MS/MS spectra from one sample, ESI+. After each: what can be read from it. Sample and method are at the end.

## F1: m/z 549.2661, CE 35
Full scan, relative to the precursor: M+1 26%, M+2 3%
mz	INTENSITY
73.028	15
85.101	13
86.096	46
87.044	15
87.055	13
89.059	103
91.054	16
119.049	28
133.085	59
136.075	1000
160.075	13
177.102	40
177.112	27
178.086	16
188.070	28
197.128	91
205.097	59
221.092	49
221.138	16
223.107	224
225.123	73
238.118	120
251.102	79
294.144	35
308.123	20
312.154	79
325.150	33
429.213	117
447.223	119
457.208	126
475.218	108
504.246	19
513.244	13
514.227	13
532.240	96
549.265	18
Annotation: C25H37N6O8+; most likely C25H36N6O8 as [M+H]+. No structure assigned. Class: Polypeptides. Retention 6.8 min.
Assigned peaks: 86.096 C5H12N+; 89.059 C4H9O2+; 133.085 C6H13O3+; 136.075 C8H10NO+; 197.128 C10H17N2O2+; 205.097 C11H13N2O2+; 221.092 C11H13N2O3+; 223.107 C11H15N2O3+; 225.123 C11H17N2O3+; 238.118 C11H16N3O3+; 251.102 C12H15N2O4+; 312.154 C14H22N3O5+; 532.240 C25H34N5O8+ (loss of NH3); 549.265 C25H37N6O8+ precursor

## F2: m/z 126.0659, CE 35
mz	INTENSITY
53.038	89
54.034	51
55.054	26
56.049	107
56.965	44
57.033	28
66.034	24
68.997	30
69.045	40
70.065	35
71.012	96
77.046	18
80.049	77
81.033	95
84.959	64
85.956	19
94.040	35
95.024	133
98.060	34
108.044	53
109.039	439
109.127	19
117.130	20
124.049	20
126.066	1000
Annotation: C5H8N3O+; most likely C5H7N3O as [M+H]+. No structure assigned. Retention 6.8 min.
Assigned peaks: 53.038 C4H5+ (loss of CH3N3O); 54.034 C3H4N+ (loss of C2H4N2O); 55.054 C4H7+ (loss of CHN3O); 56.049 C3H6N+ (loss of C2H2N2O); 57.033 C3H5O+ (loss of C2H3N3); 66.034 C4H4N+ (loss of CH4N2O); 69.045 C3H5N2+ (loss of C2H3NO); 70.065 C4H8N+ (loss of CN2O); 94.040 C4H4N3+ (loss of CH4O); 95.024 C4H3N2O+ (loss of CH5N); 109.039 C5H5N2O+ (loss of NH3); 126.066 C5H8N3O+ precursor
Ranked candidates for C5H7N3O [M+H]+: 3-Methylcytosine, Cn1c(N)ccnc1=O (25%); other (75%)

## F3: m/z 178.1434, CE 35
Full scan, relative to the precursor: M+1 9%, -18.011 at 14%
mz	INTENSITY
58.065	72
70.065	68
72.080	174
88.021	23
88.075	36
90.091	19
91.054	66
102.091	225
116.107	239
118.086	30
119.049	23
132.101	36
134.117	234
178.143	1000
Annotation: Composition C8H20NO3+; not identified further. Class: Organonitrogen compounds. Retention 7.0 min.
Assigned peaks: 58.065 C3H8N+; 70.065 C4H8N+; 72.080 C4H10N+; 88.075 C4H10NO+ (loss of C4H10O2); 90.091 C4H12NO+ (loss of C4H8O2); 91.054 C7H7+ (loss of CH13NO3); 102.091 C5H12NO+ (loss of C3H8O2); 116.107 C6H14NO+ (loss of C2H6O2); 118.086 C5H12NO2+ (loss of C3H8O); 132.101 C6H14NO2+ (loss of C2H6O); 134.117 C6H16NO2+ (loss of C2H4O); 178.143 C8H20NO3+ precursor

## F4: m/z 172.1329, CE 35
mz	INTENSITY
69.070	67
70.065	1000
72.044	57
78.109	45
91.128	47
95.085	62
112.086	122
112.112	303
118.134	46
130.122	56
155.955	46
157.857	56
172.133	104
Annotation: C9H18NO2+; most likely C9H17NO2 as [M+H]+. No structure assigned. Retention 6.9 min.
Assigned peaks: 69.070 C5H9+; 70.065 C4H8N+; 72.044 C3H6NO+; 95.085 C7H11+ (loss of C2H7NO2); 112.112 C7H14N+ (loss of C2H4O2); 130.122 C7H16NO+ (loss of C2H2O); 172.133 C9H18NO2+ precursor
Ranked candidates for C9H17NO2 [M+H]+: 1-[2-(2-hydroxypropyl)pyrrolidin-1-yl]ethanone, CC(=O)N1CCCC1CC(C)O (12%); other (88%)

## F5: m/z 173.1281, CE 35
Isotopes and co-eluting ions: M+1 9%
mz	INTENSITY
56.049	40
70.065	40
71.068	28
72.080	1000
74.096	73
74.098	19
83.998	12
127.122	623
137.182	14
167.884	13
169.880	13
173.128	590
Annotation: Composition C8H17N2O2+; not identified further. Possibly formed in the source. Retention 6.8 min.
Assigned peaks: 70.065 C4H8N+; 72.080 C4H10N+; 74.096 C4H12N+ (loss of C4H5NO2); 127.122 C7H15N2+ (loss of CH2O2); 173.128 C8H17N2O2+ precursor

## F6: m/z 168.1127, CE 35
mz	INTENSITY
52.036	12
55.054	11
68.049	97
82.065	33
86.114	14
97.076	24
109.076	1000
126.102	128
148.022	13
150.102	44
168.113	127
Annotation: C8H14N3O+; most likely C8H13N3O as [M+H]+. No structure assigned. Retention 6.5 min.
Assigned peaks: 68.049 C4H6N+; 109.076 C6H9N2+ (loss of C2H5NO); 126.102 C6H12N3+ (loss of C2H2O); 150.102 C8H12N3+ (loss of H2O); 168.113 C8H14N3O+ precursor
Ranked candidates for C8H13N3O [M+H]+: N-[2-(1-methylimidazol-4-yl)ethyl]acetamide, CC(=O)NCCc1cn(C)cn1 (17%); CC(=O)N(C)CCc1c[nH]cn1 (in silico) (12%); N-[2-(2-methyl-1H-imidazol-5-yl)ethyl]acetamide, CC(=O)NCCc1cnc(C)[nH]1 (9%); other (62%)

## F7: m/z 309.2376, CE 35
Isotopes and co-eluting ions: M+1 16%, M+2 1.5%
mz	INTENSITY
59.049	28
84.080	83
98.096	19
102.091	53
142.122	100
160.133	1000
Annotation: C14H33N2O5+; most likely C14H32N2O5 as [M+H]+. No structure assigned. Class: Organonitrogen compounds. Retention 6.6 min.
Assigned peaks: 84.080 C5H10N+; 102.091 C5H12NO+; 142.122 C8H16NO+; 160.133 C8H18NO2+
Ranked candidates for C14H32N2O5 [M+H]+: CC(O)CN(CC[N+]([O-])(CC(C)O)CC(C)O)CC(C)O (in silico) (12%); CC(O)CN(CCN(CC(C)O)CC(O)CO)CC(C)O (in silico) (6%); other (82%)

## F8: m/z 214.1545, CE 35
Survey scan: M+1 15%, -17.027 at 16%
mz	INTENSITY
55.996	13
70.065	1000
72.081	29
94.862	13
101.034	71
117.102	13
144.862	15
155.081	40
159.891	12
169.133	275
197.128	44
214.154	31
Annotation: C10H20N3O2+; most likely C10H19N3O2 as [M+H]+. No structure assigned. Class: Carboxylic acids and derivatives. Retention 6.9 min.
Assigned peaks: 70.065 C4H8N+; 101.034 C3H5N2O2+; 155.081 C7H11N2O2+ (loss of C3H9N); 169.133 C9H17N2O+ (loss of CH3NO); 197.128 C10H17N2O2+ (loss of NH3); 214.154 C10H20N3O2+ precursor

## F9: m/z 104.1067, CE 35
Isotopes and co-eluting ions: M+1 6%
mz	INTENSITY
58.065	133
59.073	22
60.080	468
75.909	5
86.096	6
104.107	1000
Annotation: Composition C5H14NO+; not identified further. Class: Organonitrogen compounds. Retention 6.3 min.
Assigned peaks: 58.065 C3H8N+ (loss of C2H6O); 60.080 C3H10N+ (loss of C2H4O); 104.107 C5H14NO+ precursor

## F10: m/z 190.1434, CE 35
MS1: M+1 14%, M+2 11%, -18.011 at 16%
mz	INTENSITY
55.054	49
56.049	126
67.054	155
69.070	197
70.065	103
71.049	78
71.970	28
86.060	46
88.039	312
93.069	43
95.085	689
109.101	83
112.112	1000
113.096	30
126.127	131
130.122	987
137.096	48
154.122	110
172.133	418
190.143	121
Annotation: C9H20NO3+; most likely C9H19NO3 as [M+H]+. No structure assigned. Class: Carboxylic acids and derivatives. Retention 6.9 min.
Assigned peaks: 55.054 C4H7+; 56.049 C3H6N+; 67.054 C5H7+; 69.070 C5H9+; 70.065 C4H8N+; 71.049 C4H7O+; 86.060 C4H8NO+; 88.039 C3H6NO2+; 93.069 C7H9+ (loss of C2H11NO3); 95.085 C7H11+ (loss of C2H9NO3); 109.101 C8H13+ (loss of CH7NO3); 112.112 C7H14N+ (loss of C2H6O3); 126.127 C8H16N+ (loss of CH2O2 + H2O); 130.122 C7H16NO+ (loss of C2H4O2); 137.096 C9H13O+ (loss of 2 H2O + NH3); 154.122 C9H16NO+ (loss of 2 H2O); 172.133 C9H18NO2+ (loss of H2O); 190.143 C9H20NO3+ precursor
Ranked candidates for C9H19NO3 [M+H]+: CCCCCC(O)C(N)CC(=O)O (in silico) (19%); CCCCC(O)CC(N)CC(=O)O (in silico) (3%); other (78%)

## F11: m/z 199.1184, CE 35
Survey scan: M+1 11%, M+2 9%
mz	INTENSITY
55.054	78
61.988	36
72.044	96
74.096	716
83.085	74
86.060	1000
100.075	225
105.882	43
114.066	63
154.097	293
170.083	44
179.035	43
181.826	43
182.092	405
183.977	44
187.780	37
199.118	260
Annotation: Composition C8H15N4O2+; not identified further. Retention 6.4 min.
Assigned peaks: 55.054 C4H7+; 72.044 C3H6NO+; 74.096 C4H12N+; 83.085 C6H11+; 86.060 C4H8NO+; 100.075 C5H10NO+ (loss of C3H5N3O); 114.066 C4H8N3O+ (loss of C4H7NO); 154.097 C7H12N3O+ (loss of CH3NO); 182.092 C8H12N3O2+ (loss of NH3); 199.118 C8H15N4O2+ precursor

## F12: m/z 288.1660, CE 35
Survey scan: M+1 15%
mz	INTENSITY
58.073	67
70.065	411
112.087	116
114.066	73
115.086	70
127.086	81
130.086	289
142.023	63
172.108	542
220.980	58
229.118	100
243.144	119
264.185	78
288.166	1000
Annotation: C11H22N5O4+; most likely C11H21N5O4 as [M+H]+. No structure assigned. Class: Carboxylic acids and derivatives. Retention 6.9 min.
Assigned peaks: 70.065 C4H8N+; 112.087 C5H10N3+; 114.066 C4H8N3O+; 115.086 C5H11N2O+; 127.086 C6H11N2O+; 130.086 C6H12NO2+; 172.108 C7H14N3O2+; 229.118 C10H17N2O4+ (loss of CH5N3); 243.144 C10H19N4O3+ (loss of CH3NO); 288.166 C11H22N5O4+ precursor

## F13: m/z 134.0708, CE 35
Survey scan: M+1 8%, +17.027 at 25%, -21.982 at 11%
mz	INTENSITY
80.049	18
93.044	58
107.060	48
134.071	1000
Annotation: Composition C7H8N3+; not identified further. Retention 6.5 min.
Assigned peaks: 80.049 C5H6N+ (loss of C2H2N2); 93.044 C5H5N2+ (loss of C2H3N); 107.060 C6H7N2+ (loss of HCN); 134.071 C7H8N3+ precursor

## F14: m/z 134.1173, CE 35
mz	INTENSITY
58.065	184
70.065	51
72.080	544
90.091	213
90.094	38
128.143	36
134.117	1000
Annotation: Composition C6H16NO2+; not identified further. Class: Organonitrogen compounds. Retention 6.7 min.
Assigned peaks: 58.065 C3H8N+ (loss of C3H8O2); 70.065 C4H8N+ (loss of C2H8O2); 72.080 C4H10N+ (loss of C2H6O2); 90.091 C4H12NO+ (loss of C2H4O); 134.117 C6H16NO2+ precursor
Ranked candidates: bis(2-hydroxyethyl)-dimethylazanium, C[N+](C)(CCO)CCO as [M]+ (46%); Ethyl diethanolamine, CCN(CCO)CCO as [M+H]+ (3%); other (51%)

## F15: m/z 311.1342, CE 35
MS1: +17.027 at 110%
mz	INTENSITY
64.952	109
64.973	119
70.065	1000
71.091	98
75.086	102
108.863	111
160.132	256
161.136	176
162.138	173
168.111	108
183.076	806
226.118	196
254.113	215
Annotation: Composition C13H19N4O5+; not identified further. Retention 6.5 min.
Assigned peaks: 70.065 C4H8N+; 183.076 C8H11N2O3+; 226.118 C10H16N3O3+ (loss of C3H3NO2); 254.113 C11H16N3O4+ (loss of C2H3NO)

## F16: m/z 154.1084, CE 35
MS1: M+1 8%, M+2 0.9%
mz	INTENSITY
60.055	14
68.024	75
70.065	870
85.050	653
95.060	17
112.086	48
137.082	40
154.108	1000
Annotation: C6H12N5+; most likely C6H11N5 as [M+H]+. No structure assigned. Retention 6.9 min.
Assigned peaks: 70.065 C4H8N+ (loss of C2H4N4); 112.086 C5H10N3+ (loss of CH2N2); 137.082 C6H9N4+ (loss of NH3); 154.108 C6H12N5+ precursor
Ranked candidates for C6H11N5 [M+H]+: 6-propyl-1,3,5-triazine-2,4-diamine, CCCc1nc(N)nc(N)n1 (6%); 6-propan-2-yl-1,3,5-triazine-2,4-diamine, CC(C)c1nc(N)nc(N)n1 (5%); other (89%)

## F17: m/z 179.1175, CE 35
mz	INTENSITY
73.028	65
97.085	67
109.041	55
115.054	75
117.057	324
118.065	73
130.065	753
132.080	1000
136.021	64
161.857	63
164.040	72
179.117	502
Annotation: Composition C10H15N2O+; not identified further. Class: Pyridines and derivatives. Retention 6.8 min.
Assigned peaks: 115.054 C9H7+ (loss of CH8N2O); 117.057 C8H7N+•; 118.065 C8H8N+ (loss of C2H7NO); 130.065 C9H8N+ (loss of CH7NO); 132.080 C9H10N+ (loss of CH5NO); 179.117 C10H15N2O+ precursor

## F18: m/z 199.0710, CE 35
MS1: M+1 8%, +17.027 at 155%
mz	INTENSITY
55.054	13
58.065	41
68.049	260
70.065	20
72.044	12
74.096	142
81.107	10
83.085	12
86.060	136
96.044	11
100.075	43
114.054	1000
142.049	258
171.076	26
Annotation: Composition C8H11N2O4+; not identified further. Retention 6.7 min.
Assigned peaks: 58.065 C3H8N+; 68.049 C4H6N+; 86.060 C4H8NO+; 100.075 C5H10NO+ (loss of C3HNO3); 114.054 C5H8NO2+ (loss of C3H3NO2); 142.049 C6H8NO3+ (loss of C2H3NO)

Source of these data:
Organism or sample type: Homo sapiens
MS platform: Obitrap ID-X Tribrid
This injection: decomposition stage: Fresh; material: tibial bone; time: 2-10 days (fresh, pre-placement); method: HILIC, positive ESI, metabolomics; clinical group: deceased body donor
Dataset: The “ForensOMICS” approach to forensic post-mortem interval estimation: combining metabolomics, lipidomics and proteomics for the analysis human skeletal remains
Repository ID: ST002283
